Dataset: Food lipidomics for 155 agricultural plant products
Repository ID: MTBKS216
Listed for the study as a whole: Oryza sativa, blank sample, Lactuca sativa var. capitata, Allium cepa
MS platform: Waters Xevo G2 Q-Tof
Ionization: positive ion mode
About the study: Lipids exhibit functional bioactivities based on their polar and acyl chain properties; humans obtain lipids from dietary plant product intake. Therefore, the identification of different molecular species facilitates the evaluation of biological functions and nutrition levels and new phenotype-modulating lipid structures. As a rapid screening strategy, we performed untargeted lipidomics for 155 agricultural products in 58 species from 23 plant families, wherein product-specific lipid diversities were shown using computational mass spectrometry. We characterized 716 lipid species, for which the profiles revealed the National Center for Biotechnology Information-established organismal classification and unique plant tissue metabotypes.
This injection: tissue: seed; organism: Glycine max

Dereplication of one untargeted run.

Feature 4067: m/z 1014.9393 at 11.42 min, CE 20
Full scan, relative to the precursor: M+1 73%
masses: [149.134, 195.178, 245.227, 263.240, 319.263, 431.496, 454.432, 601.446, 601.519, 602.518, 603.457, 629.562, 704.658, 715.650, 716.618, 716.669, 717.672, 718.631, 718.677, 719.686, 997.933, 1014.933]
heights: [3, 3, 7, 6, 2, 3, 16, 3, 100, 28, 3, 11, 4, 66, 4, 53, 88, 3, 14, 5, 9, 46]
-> Composition C65H124NO6+; not identified further. Likely class: Glycerolipids. Confidence 0.98.
Peak formulas, by exact mass: 245.227 C18H29+ | 601.519 C39H69O4+ | 715.650 C46H85NO4+• | 716.618 C45H82NO5+ | 716.669 C47H88O4+• | 717.672 C47H89O4+ | 1014.933 C65H124NO6+ (precursor)

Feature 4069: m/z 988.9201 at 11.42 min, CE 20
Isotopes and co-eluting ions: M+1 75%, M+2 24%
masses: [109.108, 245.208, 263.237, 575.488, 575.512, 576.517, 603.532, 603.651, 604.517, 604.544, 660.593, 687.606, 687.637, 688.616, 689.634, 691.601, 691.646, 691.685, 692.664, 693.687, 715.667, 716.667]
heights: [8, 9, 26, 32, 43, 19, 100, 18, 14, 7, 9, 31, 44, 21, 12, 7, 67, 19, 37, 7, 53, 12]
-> Composition C63H122NO6+; not identified further. Likely class: Glycerolipids. Confidence 0.93.
Peak formulas, by exact mass: 263.237 C18H31O+ | 575.488 C36H65NO4+• | 603.532 C39H71O4+ | 660.593 C42H78NO4+ | 689.634 C44H83NO4+• | 716.667 C47H88O4+•

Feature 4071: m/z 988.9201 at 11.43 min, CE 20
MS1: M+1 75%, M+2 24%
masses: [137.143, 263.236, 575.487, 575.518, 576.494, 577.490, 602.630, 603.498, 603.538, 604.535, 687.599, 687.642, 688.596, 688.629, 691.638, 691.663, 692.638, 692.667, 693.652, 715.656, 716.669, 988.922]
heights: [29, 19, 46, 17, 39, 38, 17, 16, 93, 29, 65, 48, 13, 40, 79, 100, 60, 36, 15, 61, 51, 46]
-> Level 3: TG 60:2 | C63H118O6 | [M+NH4]+.
Peak formulas, by exact mass: 263.236 C18H31O+ | 603.538 C39H71O4+ | 688.596 C44H80O5+• | 691.663 C45H87O4+ | 715.656 C47H87O4+ | 716.669 C47H88O4+• | 988.922 C63H122NO6+ (precursor)

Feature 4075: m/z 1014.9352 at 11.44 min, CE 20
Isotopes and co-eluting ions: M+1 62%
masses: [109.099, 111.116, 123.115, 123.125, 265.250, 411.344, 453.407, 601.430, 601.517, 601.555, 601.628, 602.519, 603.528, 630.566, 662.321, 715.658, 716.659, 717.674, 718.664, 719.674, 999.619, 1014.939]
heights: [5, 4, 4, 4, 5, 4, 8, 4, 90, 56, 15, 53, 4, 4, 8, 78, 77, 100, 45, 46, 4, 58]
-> Composition C65H124NO6+; not identified further. Likely class: Glycerolipids. Confidence 0.98.
Peak formulas, by exact mass: 453.407 C32H53O+ | 601.517 C39H69O4+ | 601.555 C40H73O3+ | 601.628 C42H81O+ | 715.658 C47H87O4+ | 716.659 C46H86NO4+ | 717.674 C47H89O4+ | 1014.939 C65H124NO6+ (precursor)

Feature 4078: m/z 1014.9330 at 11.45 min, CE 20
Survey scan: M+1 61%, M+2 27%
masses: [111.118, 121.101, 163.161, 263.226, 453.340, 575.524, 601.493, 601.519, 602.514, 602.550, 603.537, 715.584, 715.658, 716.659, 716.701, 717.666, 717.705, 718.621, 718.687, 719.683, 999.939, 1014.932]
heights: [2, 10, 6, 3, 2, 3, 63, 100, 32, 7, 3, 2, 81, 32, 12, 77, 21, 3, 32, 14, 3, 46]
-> Composition C65H124NO6+; not identified further. Likely class: Glycerolipids. Confidence 0.99.
Peak formulas, by exact mass: 601.519 C39H69O4+ | 602.514 C38H68NO4+ | 602.550 C39H72NO3+ | 715.658 C47H87O4+ | 717.666 C46H87NO4+• | 1014.932 C65H124NO6+ (precursor)

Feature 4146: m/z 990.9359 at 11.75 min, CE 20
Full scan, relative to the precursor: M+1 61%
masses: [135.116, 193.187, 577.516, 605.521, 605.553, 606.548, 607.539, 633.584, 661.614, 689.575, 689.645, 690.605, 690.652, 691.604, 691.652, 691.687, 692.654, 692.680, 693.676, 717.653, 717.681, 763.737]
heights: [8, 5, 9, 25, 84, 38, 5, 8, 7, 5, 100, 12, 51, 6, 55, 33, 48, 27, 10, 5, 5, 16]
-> Composition C63H124NO6+; not identified further. Confidence 0.99.
Peak formulas, by exact mass: 577.516 C37H69O4+ | 605.553 C39H73O4+ | 606.548 C38H72NO4+ | 633.584 C41H77O4+ | 661.614 C43H81O4+ | 689.645 C45H85O4+ | 692.654 C44H86NO4+ | 693.676 C45H89O4+

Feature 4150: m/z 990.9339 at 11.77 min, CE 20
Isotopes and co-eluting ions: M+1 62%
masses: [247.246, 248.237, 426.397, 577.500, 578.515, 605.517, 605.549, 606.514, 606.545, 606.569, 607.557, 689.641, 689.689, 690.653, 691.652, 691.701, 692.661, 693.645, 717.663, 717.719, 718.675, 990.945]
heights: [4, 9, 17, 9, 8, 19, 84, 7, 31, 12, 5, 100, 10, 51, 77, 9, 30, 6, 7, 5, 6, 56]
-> Composition C63H124NO6+; not identified further. Likely class: Glycerolipids. Confidence 0.99.
Peak formulas, by exact mass: 248.237 C17H30N+ | 578.515 C36H68NO4+ | 605.549 C39H73O4+ | 606.545 C38H72NO4+ | 689.641 C45H85O4+ | 718.675 C46H88NO4+ | 990.945 C63H124NO6+ (precursor)

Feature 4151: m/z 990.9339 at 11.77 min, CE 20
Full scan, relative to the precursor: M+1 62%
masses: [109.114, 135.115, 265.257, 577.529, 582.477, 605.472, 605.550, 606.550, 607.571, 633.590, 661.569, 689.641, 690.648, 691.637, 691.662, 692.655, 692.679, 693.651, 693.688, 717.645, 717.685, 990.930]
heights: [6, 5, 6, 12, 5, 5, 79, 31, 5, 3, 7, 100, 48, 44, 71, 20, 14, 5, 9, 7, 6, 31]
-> triacylglycerol; TG 60:1; C63H120O6; [M+NH4]+.
Peak formulas, by exact mass: 605.550 C39H73O4+ | 689.641 C45H85O4+ | 691.662 C45H87O4+ | 692.655 C44H86NO4+

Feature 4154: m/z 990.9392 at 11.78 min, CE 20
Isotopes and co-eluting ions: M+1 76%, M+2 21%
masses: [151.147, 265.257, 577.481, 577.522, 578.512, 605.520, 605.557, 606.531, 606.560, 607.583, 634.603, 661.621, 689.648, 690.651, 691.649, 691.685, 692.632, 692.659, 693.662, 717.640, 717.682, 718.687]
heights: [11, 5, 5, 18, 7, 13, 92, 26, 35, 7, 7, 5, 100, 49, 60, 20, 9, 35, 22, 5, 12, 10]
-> Composition C63H124NO6+; not identified further. Likely class: Glycerolipids. Confidence 0.99.
Peak formulas, by exact mass: 577.522 C37H69O4+ | 578.512 C36H68NO4+ | 689.648 C45H85O4+ | 692.659 C44H86NO4+

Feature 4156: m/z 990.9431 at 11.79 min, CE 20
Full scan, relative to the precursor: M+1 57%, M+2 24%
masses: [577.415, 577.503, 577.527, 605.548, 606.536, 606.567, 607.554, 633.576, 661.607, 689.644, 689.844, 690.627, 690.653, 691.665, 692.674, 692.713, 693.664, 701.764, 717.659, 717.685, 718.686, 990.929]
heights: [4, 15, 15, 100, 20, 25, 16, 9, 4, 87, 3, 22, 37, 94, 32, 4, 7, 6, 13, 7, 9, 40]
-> Level 3: TG 60:1 | C63H120O6 | [M+NH4]+.
Peak formulas, by exact mass: 605.548 C39H73O4+ | 689.644 C45H85O4+ | 717.659 C46H87NO4+•

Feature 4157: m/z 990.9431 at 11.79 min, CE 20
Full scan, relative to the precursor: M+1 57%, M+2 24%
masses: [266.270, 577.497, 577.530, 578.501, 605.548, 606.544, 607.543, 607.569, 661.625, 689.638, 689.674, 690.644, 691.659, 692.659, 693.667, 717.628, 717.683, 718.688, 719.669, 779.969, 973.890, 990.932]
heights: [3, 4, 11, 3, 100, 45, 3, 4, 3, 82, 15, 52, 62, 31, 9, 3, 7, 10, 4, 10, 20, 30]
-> Composition C63H124NO6+; not identified further. Likely class: Glycerolipids. Confidence 1.00.
Peak formulas, by exact mass: 605.548 C39H73O4+ | 606.544 C38H72NO4+ | 690.644 C44H84NO4+ | 691.659 C45H87O4+ | 990.932 C63H124NO6+ (precursor)

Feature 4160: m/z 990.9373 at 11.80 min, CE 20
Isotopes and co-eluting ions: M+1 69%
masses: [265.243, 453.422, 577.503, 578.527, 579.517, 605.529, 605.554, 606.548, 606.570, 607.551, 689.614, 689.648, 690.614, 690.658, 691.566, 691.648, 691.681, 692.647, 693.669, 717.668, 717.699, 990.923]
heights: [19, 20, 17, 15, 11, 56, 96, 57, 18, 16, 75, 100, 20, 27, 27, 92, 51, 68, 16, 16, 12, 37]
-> Composition C63H124NO6+; not identified further. Likely class: Glycerolipids. Confidence 0.95.
Peak formulas, by exact mass: 577.503 C36H67NO4+• | 605.554 C39H73O4+ | 606.548 C38H72NO4+ | 689.648 C45H85O4+ | 690.614 C44H82O5+•
